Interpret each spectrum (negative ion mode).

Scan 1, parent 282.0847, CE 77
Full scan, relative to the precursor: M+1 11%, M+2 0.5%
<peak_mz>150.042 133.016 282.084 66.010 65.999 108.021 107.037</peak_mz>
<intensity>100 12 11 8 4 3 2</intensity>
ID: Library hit: Guanosine; C10H13N5O5; [M-H]-; N=c1nc(O)c2ncn(C3OC(CO)C(O)C3O)c2[nH]1. Class: Nucleosides, nucleotides, and analogues > Purine nucleosides. Observed at 6.2 min.
Peak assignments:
  107.037 C4H3N4-
  108.021 C4H2N3O-
  150.042 C5H4N5O-
  282.084 precursor

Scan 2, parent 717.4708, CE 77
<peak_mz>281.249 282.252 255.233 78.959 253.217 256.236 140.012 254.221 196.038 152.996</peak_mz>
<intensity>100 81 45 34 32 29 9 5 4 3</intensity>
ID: Composition C38H70O10P-; not identified further. Class: Glycerophospholipids. Estimated probability 1.00. Observed at 1.6 min.
Peak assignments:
  78.959 O3P-
  253.217 C16H29O2-
  255.233 C16H31O2-
  281.249 C18H33O2-

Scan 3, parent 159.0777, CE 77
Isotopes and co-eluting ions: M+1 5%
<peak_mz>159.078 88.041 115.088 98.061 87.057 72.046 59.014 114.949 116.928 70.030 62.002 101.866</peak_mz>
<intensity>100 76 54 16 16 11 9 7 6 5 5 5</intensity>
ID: Level 2: alanyl-L-alanine | C6H12N2O3 | [M-H]- | C(C)(N)C(=O)NC(C)C(=O)O. Compound class: Carboxylic acids and derivatives. Observed at 9.1 min.
Peak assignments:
  70.030 C3H4NO- (C3H7NO2 lost)
  72.046 C3H6NO- (C3H5NO2 lost)
  87.057 C3H7N2O- (C3H4O2 lost)
  88.041 C3H6NO2- (C3H5NO lost)
  98.061 C5H8NO- (CH3NO2 lost)
  115.088 C5H11N2O- (CO2 lost)
  159.078 precursor

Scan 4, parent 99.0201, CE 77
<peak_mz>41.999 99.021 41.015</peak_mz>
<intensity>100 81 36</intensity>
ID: C3H3N2O2-; most likely C3H4N2O2 as [M-H]-. No structure assigned. Estimated probability 0.98. Observed at 1.5 min.
Peak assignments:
  41.999 CNO- (C2H3NO lost)
  99.021 precursor
Ranked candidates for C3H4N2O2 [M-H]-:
  Hydantoin, O=C1CNC(=O)N1 (15%)
  2-amino-1,3-oxazol-4-one, NC1=NC(=O)CO1 (9%)
  N#CNC(=O)CO (in silico) (7%)
  other (69%)

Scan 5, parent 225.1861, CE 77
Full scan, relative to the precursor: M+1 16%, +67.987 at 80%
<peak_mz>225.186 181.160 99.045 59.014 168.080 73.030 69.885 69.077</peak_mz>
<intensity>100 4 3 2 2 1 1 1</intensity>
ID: Composition C14H25O2-; not identified further. May be an in-source fragment. Estimated probability 1.00. Observed at 0.8 min.
Peak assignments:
  59.014 C2H3O2-
  73.030 C3H5O2-
  99.045 C5H7O2-
  181.160 C12H21O- (C2H4O lost)
  225.186 precursor

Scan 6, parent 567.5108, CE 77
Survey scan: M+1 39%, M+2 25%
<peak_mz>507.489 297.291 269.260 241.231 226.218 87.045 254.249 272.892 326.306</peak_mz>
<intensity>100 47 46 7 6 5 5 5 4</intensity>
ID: Composition C34H67N2O4-; not identified further. Class: Fatty Acyls. Estimated probability 0.96. Observed at 0.7 min.
Peak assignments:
  87.045 C4H7O2-
  226.218 C14H28NO-
  254.249 C16H32NO-
  269.260 C16H33N2O-
  297.291 C18H37N2O-
  326.306 C20H40NO2-
  507.489 C32H63N2O2- (C2H4O2 lost)

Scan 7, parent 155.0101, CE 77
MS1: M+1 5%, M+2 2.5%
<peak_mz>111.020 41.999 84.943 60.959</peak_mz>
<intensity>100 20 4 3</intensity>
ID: C5H3N2O4-; most likely C5H4N2O4 as [M-H]-. No structure assigned. Estimated probability 0.99. Observed at 5.7 min.
Peak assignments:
  41.999 CNO-
  111.020 C4H3N2O2- (CO2 lost)
Ranked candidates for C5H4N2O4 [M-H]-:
  Orotic acid, O=C(O)c1cc(O)nc(O)n1 (36%)
  other (64%)

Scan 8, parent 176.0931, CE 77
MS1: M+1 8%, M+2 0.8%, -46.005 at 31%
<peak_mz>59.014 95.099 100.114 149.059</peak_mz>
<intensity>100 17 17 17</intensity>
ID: Composition C7H14NO4-; not identified further. Estimated probability 0.98. Observed at 6.0 min.
Peak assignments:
  59.014 C2H3O2-

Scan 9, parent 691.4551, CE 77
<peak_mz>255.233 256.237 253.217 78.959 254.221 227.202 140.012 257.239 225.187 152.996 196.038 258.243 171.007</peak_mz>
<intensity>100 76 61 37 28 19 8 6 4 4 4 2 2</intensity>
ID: Composition C36H68O10P-; not identified further. Class: Glycerophospholipids. Estimated probability 1.00. Observed at 1.6 min.
Peak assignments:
  78.959 O3P-
  152.996 C3H6O5P-
  225.187 C14H25O2-
  227.202 C14H27O2-
  253.217 C16H29O2-
  255.233 C16H31O2-

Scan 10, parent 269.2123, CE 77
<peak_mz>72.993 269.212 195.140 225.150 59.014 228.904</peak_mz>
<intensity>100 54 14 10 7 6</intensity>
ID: Composition C16H29O3-; not identified further. May be an in-source fragment. Estimated probability 0.93. Observed at 0.9 min.
Peak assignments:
  59.014 C2H3O2-
  72.993 C2HO3-
  195.140 C12H19O2- (C4H10O lost)
  225.150 C13H21O3- (C3H8 lost)
  269.212 precursor

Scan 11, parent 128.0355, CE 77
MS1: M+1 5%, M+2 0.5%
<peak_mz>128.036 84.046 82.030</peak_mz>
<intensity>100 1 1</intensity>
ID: Composition C5H6NO3-; not identified further. Class: Carboxylic acids and derivatives. Estimated probability 1.00. Observed at 7.6 min.
Peak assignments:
  82.030 C4H4NO- (CH2O2 lost)
  84.046 C4H6NO- (CO2 lost)
  128.036 precursor

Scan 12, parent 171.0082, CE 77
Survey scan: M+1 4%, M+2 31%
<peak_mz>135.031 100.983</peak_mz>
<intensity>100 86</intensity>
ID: C5H4ClN4O-; most likely C5H4N4O as [M+Cl]-. No structure assigned. This ion alone may not settle the call. Estimated probability 0.93. Observed at 2.8 min.
Peak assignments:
  135.031 C5H3N4O- (HCl lost)

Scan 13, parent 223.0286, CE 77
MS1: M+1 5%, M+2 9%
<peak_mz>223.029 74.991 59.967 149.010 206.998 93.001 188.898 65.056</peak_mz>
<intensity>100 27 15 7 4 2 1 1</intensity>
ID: The ion is best explained as C7H11O6S-. Observed at 0.7 min.
Peak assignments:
  74.991 C2H3OS-
  93.001 C2H5O2S-
  149.010 C4H5O6- (C3H6S lost)
  206.998 C6H7O6S- (CH4 lost)
  223.029 precursor

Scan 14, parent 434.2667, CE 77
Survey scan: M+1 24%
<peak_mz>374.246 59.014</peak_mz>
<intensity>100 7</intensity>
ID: Composition C23H36N3O5-; not identified further. Estimated probability 0.90. Observed at 0.7 min.
Peak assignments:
  59.014 C2H3O2-
  374.246 C21H32N3O3- (C2H4O2 lost)

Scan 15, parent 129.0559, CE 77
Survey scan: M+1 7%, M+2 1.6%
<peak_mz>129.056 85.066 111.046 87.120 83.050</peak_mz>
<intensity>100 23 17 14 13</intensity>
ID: Composition C6H9O3-; not identified further. Estimated probability 1.00. Observed at 3.3 min.
Peak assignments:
  83.050 C5H7O- (CH2O2 lost)
  85.066 C5H9O- (CO2 lost)
  111.046 C6H7O2- (H2O lost)
  129.056 precursor

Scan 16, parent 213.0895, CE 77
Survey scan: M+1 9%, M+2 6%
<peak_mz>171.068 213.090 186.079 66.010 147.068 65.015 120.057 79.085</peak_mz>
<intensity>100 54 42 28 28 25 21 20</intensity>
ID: C10H9N6-; most likely C10H10N6 as [M-H]-. No structure assigned. Estimated probability 0.92. Observed at 1.6 min.
Peak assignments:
  65.015 C3HN2-
  120.057 C6H6N3- (C4H3N3 lost)
  147.068 C7H7N4- (C3H2N2 lost)
  171.068 C9H7N4- (CH2N2 lost)
  186.079 C9H8N5- (HCN lost)
  213.090 precursor

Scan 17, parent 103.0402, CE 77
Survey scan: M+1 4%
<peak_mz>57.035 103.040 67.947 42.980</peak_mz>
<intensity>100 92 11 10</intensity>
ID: Composition C4H7O3-; not identified further. Estimated probability 1.00. Observed at 4.8 min.
Peak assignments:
  57.035 C3H5O- (CH2O2 lost)
  103.040 precursor

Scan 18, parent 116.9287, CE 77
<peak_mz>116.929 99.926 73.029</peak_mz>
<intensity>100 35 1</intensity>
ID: No confident match or formula. Observed at 1.3 min.

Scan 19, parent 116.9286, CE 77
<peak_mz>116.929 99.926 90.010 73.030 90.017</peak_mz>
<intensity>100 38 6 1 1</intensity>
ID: Unassigned. Observed at 1.5 min.

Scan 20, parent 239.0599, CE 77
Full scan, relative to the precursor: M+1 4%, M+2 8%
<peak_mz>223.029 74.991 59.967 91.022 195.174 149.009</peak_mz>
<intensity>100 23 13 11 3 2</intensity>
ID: Best formula C8H16O6S as [M-H]-; not identified further. Observed at 0.7 min.
Peak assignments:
  74.991 C2H3OS-
  91.022 C3H7OS-
  223.029 C7H11O6S- (CH4 lost)

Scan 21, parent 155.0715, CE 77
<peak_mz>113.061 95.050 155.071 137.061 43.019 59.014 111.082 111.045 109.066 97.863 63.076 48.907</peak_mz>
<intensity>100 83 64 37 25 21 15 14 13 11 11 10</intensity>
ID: Composition C8H11O3-; not identified further. Estimated probability 1.00. Observed at 0.9 min.
Peak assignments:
  43.019 C2H3O-
  59.014 C2H3O2- (C6H8O lost)
  95.050 C6H7O- (C2H4O2 lost)
  109.066 C7H9O- (CH2O2 lost)
  111.045 C6H7O2- (C2H4O lost)
  111.082 C7H11O- (CO2 lost)
  113.061 C6H9O2- (C2H2O lost)
  137.061 C8H9O2- (H2O lost)
  155.071 precursor

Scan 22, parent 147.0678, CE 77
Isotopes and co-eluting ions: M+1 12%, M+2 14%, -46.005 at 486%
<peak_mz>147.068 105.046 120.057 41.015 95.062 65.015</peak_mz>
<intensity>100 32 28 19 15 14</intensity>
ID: Composition C7H7N4-; not identified further. Estimated probability 0.99. Observed at 1.5 min.
Peak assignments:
  65.015 C3HN2- (C4H6N2 lost)
  105.046 C6H5N2- (CH2N2 lost)
  120.057 C6H6N3- (HCN lost)
  147.068 precursor

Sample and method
Organism: Escherichia coli
Instrument: Thermo Orbitrap Exploris 240
Dose: 4x MIC
Strain: clinical isolate
Time: 2 h
Material: bacterial cell pellet
Dataset: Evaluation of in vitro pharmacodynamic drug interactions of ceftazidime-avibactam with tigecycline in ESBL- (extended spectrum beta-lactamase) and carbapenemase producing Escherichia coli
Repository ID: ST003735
